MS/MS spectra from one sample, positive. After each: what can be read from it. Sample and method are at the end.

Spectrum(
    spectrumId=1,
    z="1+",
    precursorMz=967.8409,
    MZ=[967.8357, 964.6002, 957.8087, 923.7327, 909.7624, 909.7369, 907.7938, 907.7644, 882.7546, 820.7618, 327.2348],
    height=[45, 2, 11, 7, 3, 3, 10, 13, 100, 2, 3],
    ann=["C61H111N2O6+ precursor", "", "", "", "", "", "C59H105NO5+•", "C58H101NO6+•", "C56H100NO6+ (C5H11N lost)", "", ""]
)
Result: The ion is C61H111N2O6+. This ion alone may not settle the call. It comes off at 10.6 min.

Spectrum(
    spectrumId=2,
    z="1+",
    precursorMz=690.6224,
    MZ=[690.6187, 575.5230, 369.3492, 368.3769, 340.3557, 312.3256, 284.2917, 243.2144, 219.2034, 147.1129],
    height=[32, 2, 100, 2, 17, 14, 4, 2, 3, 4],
    ann=["C47H80NO2+ precursor", "", "C27H45+", "", "C22H46NO+", "C20H42NO+", "", "", "", ""]
)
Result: The ion is C47H80NO2+. It comes off at 10.6 min.

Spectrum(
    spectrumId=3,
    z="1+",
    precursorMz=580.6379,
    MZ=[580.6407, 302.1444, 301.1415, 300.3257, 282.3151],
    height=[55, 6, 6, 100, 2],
    ann=["C39H82NO+ precursor", "", "", "C19H42NO+", ""]
)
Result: The ion is C39H82NO+. Likely class: Organonitrogen compounds. It comes off at 11.0 min.
Ranked candidates for C39H82NO [M]+: hydroxy-icosan-2-yl-methyl-octadecylazanium, CCCCCCCCCCCCCCCCCCC(C)[N+](C)(O)CCCCCCCCCCCCCCCCCC: 0.22; something else: 0.78

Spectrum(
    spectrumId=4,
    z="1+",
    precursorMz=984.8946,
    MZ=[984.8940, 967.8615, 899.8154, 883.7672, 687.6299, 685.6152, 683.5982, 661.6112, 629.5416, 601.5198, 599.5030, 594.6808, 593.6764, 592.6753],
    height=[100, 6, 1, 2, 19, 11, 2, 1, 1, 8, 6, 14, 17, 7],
    ann=["C63H118NO6+ precursor", "C63H115O6+ (NH3 lost)", "C62H107O3+ (CH11NO3 lost)", "C57H103O6+", "C45H83O4+", "C45H81O4+", "C45H79O4+", "C43H81O4+", "", "C39H69O4+", "C39H67O4+", "", "", "C41H86N+"]
)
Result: The ion is C63H118NO6+. It comes off at 11.1 min.

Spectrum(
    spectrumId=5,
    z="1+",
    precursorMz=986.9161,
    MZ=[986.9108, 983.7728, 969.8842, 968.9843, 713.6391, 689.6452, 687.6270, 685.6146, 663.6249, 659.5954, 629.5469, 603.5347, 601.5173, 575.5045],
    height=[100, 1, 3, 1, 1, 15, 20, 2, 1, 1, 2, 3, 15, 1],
    ann=["C63H120NO6+ precursor", "", "C63H117O6+ (NH3 lost)", "", "C47H85O4+", "C45H85O4+", "C45H83O4+", "C45H81O4+", "C43H83O4+", "C43H79O4+", "C41H73O4+", "C39H71O4+", "C39H69O4+", ""]
)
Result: Tentative composition C63H120NO6+. It comes off at 11.3 min.

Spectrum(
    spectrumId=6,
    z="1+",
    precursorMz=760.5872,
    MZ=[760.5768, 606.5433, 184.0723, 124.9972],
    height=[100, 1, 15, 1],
    ann=["C42H83NO8P+ precursor", "C38H72NO4+", "C5H15NO4P+", ""]
)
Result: Likely formula C42H82NO8P ([M+H]+, ion C42H83NO8P+). It comes off at 11.4 min.

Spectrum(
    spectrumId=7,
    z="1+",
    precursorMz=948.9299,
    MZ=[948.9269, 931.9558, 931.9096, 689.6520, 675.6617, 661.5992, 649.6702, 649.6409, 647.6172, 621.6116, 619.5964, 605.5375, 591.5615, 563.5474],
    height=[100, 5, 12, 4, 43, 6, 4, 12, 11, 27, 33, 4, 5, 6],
    ann=["C61H122NO5+ precursor", "", "C61H119O5+ (NH3 lost)", "", "C45H87O3+", "", "", "", "", "", "C41H79O3+", "", "", ""]
)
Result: The ion is C61H122NO5+. It comes off at 12.0 min.

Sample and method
Source: Mus musculus
Treatment: high-fat diet
Time: 16 weeks of age
Strain: C57BL/6
Material: dorsal root ganglia
Title: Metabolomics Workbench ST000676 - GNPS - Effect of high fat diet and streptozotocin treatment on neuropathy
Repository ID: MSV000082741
